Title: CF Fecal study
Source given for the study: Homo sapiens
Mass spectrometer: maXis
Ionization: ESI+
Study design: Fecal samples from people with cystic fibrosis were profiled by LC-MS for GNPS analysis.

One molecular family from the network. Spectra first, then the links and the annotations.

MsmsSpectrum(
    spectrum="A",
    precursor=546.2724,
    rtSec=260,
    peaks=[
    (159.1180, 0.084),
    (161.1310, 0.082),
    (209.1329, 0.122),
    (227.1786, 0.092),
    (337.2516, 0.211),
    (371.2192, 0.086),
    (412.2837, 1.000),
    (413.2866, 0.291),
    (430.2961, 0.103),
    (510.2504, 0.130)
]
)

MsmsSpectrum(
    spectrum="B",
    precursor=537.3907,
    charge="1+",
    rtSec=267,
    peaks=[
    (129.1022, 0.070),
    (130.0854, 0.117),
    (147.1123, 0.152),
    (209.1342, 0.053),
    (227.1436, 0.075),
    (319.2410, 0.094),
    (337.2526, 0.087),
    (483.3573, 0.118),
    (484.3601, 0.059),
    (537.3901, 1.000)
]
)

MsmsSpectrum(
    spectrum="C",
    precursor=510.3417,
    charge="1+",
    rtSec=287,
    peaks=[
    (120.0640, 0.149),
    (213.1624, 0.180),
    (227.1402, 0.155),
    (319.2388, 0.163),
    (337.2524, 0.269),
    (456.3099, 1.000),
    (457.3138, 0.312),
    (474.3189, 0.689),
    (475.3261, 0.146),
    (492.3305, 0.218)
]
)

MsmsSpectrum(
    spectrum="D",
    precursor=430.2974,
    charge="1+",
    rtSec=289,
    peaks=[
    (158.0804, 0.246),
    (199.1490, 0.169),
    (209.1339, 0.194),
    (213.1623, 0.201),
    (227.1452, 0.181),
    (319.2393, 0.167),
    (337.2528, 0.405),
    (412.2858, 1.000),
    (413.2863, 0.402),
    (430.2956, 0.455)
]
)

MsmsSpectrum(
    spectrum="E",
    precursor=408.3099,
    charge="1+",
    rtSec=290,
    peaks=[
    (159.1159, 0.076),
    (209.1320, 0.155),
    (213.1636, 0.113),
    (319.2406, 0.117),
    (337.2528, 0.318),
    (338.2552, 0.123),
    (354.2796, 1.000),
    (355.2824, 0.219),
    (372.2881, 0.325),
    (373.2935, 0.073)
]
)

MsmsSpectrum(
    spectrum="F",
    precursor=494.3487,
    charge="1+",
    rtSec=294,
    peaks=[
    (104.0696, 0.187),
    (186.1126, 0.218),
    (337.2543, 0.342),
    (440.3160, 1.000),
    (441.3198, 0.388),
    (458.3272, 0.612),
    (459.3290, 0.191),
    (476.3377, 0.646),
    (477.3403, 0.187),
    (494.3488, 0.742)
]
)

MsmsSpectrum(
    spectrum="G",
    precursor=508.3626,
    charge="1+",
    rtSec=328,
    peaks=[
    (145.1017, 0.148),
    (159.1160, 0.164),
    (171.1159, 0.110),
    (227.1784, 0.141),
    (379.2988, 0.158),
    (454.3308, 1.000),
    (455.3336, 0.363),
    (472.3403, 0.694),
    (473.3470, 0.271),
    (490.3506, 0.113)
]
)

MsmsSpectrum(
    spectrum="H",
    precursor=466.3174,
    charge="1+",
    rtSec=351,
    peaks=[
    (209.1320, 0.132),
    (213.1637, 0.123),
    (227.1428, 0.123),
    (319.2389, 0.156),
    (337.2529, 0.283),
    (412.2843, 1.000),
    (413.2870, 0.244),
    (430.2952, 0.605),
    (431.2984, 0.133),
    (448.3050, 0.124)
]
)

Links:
H - E: 58.0075 (+C2H2O2)
F - H: 28.0313 (+C2H4)
C - H: 44.0243 (+C2H4O)
H - D: 36.0200 (+H4O2)
G - H: 42.0453 (+C3H6)
B - H: 71.0734 (+C4H9N)
A - H: 79.9550 (+O3S)

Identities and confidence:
H: Level 2: glycocholic acid | C26H43NO6 | [M+H]+ | CC(CCC(=O)NCC(=O)O)C1CCC2C3C(O)CC4CC(O)CCC4(C)C3CC(O)C12C
E: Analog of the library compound (CC(CCC(=O)OCCN)C1CCC2C3C(O)CC4CC(O)CCC4(C)C3CC(O)C12C); mass difference -44.0262, -C2H4O. Ion C24H42NO4+, neutral C24H41NO4. The formula is firmer than the structure.
F: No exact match. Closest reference: a known compound, CC(CCC(=O)OCC(C)(C)N)C1CCC2C3C(O)CC4CC(O)CCC4(C)C3CC(O)C12C ([M+H]+ 480.3684), shifted by +13.9793 (+O -H2). Formula C28H47NO6, [M+H]+. Suggests CH2 oxidized to a carbonyl. The formula is firmer than the structure.
C: Tentative: Thr-CA (C28H47NO7, [M+H]+), N(C(=O)CCC(C)C1CCC2C3C(O)CC4CC(O)CCC4(C)C3CC(O)C12C)C(C(=O)O)C(C)O, or a close isomer.
D: Ion formula C26H40NO4+; adduct and structure open. May be an in-source fragment. Estimated probability 1.00.
G: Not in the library, but it fragments like trihydroxycholestanoic acid (CC(CCCC(C)C1CCC2C3C(O)CC4CC(O)CCC4(C)C3CC(O)C12C)C(=O)O) offset by +57.0215 = +C2H3NO. That gives C29H49NO6 ([M+H]+). The link is tentative.
B: Tentative: Lys-CA (C30H52N2O6, [M+H]+), CC(CCC(=O)NC(CCCCN)C(=O)O)C1CCC2C3C(O)CC4CC(O)CCC4(C)C3CC(O)C12C, or a close isomer.
A: Propagated from H (+O3S): C26H43NO9S as [M+H]+.
